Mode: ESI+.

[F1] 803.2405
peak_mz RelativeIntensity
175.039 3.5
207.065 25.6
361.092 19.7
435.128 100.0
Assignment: No confident match or formula. It comes off at 5.1 min.

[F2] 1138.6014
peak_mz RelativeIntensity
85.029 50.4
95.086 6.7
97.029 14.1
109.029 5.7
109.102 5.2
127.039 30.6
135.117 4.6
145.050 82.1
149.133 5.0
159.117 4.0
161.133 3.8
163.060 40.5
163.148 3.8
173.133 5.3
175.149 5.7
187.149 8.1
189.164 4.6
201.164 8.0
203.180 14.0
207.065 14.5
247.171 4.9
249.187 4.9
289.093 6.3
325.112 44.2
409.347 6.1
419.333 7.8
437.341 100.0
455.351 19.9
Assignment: Ion C54H92NO24+, likely [M+NH4]+ of C54H88O24; structure open. Likely class: Prenol lipids. (p = 0.96). It comes off at 5.1 min.
Annotated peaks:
  85.029 C4H5O2+
  95.086 C7H11+
  97.029 C5H5O2+
  109.029 C6H5O2+
  109.102 C8H13+
  135.117 C10H15+
  145.050 C6H9O4+
  149.133 C11H17+
  159.117 C12H15+
  163.060 C6H11O5+
  173.133 C13H17+
  175.149 C13H19+
  187.149 C14H19+
  189.164 C14H21+
  201.164 C15H21+
  203.180 C15H23+
  207.065 C11H11O4+
  289.093 C12H17O8+
  325.112 C12H21O10+
  409.347 C29H45O+
  437.341 C30H45O2+
  455.351 C30H47O3+

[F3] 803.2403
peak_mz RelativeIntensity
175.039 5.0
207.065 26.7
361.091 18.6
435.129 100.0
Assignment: No confident match or formula. It comes off at 5.1 min.

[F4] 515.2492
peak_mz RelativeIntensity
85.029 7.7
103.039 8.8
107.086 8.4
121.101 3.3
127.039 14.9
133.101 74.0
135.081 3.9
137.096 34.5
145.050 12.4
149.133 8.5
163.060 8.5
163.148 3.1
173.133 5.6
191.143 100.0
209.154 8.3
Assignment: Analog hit: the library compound | CC1=C(C=CC(C)OC2OC(CO)C(O)C(O)C2OC2OCC(O)(CO)C2O)C(C)(C)CC(=O)C1 | [M+H]+ | delta +12.0000 | +C. Formula C25H38O11, [M+H]+. Treat the relationship as a lead only. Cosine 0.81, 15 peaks. It comes off at 5.1 min.
Annotated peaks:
  85.029 C4H5O2+
  107.086 C8H11+
  121.101 C9H13+
  133.101 C10H13+
  135.081 C9H11O+
  137.096 C9H13O+
  145.050 C6H9O4+
  149.133 C11H17+
  163.148 C12H19+
  173.133 C13H17+
  191.143 C13H19O+
  209.154 C13H21O2+

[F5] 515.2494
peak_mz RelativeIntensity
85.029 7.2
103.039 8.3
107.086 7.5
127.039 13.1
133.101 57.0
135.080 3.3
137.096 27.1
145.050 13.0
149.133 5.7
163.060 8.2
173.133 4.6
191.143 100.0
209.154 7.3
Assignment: Ion formula C25H39O11+; adduct and structure open. (p = 1.00). It comes off at 5.1 min.
Annotated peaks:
  85.029 C4H5O2+
  103.039 C4H7O3+
  107.086 C8H11+
  133.101 C10H13+
  137.096 C9H13O+
  145.050 C6H9O4+
  149.133 C11H17+
  163.060 C6H11O5+
  173.133 C13H17+
  191.143 C13H19O+
  209.154 C13H21O2+

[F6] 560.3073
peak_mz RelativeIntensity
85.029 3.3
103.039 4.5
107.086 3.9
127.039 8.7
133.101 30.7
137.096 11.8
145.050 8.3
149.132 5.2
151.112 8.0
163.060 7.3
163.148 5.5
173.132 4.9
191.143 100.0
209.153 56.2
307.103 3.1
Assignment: Ion C27H46NO11+, likely [M+NH4]+ of C27H42O11; structure open. (p = 0.98). It comes off at 5.1 min.
Annotated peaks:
  103.039 C4H7O3+
  133.101 C10H13+
  137.096 C9H13O+
  145.050 C6H9O4+
  149.132 C11H17+
  151.112 C10H15O+
  163.060 C6H11O5+
  163.148 C12H19+
  173.132 C13H17+
  191.143 C13H19O+
  209.153 C13H21O2+

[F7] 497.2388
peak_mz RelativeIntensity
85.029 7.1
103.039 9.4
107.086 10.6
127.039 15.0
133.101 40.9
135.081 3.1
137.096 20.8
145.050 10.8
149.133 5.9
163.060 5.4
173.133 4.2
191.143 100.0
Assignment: Ion formula C25H37O10+; adduct and structure open. Likely class: Fatty Acyls. (p = 1.00). It comes off at 5.2 min.
Annotated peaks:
  85.029 C4H5O2+
  103.039 C4H7O3+
  107.086 C8H11+
  133.101 C10H13+
  137.096 C9H13O+
  145.050 C6H9O4+
  149.133 C11H17+
  163.060 C6H11O5+
  173.133 C13H17+
  191.143 C13H19O+

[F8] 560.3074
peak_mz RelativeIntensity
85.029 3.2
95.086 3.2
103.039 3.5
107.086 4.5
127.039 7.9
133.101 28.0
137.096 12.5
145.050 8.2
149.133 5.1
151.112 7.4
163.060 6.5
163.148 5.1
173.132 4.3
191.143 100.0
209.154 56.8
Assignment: Ion C27H46NO11+, likely [M+NH4]+ of C27H42O11; structure open. (p = 0.98). It comes off at 5.1 min.
Annotated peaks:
  107.086 C8H11+
  133.101 C10H13+
  137.096 C9H13O+
  145.050 C6H9O4+
  149.133 C11H17+
  151.112 C10H15O+
  163.060 C6H11O5+
  163.148 C12H19+
  173.132 C13H17+
  191.143 C13H19O+
  209.154 C13H21O2+

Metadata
Species: Clusia rosea
Mass spectrometer: Orbitrap Fusion
Setting: botanical garden, adult live plants
Material: leaf
Title: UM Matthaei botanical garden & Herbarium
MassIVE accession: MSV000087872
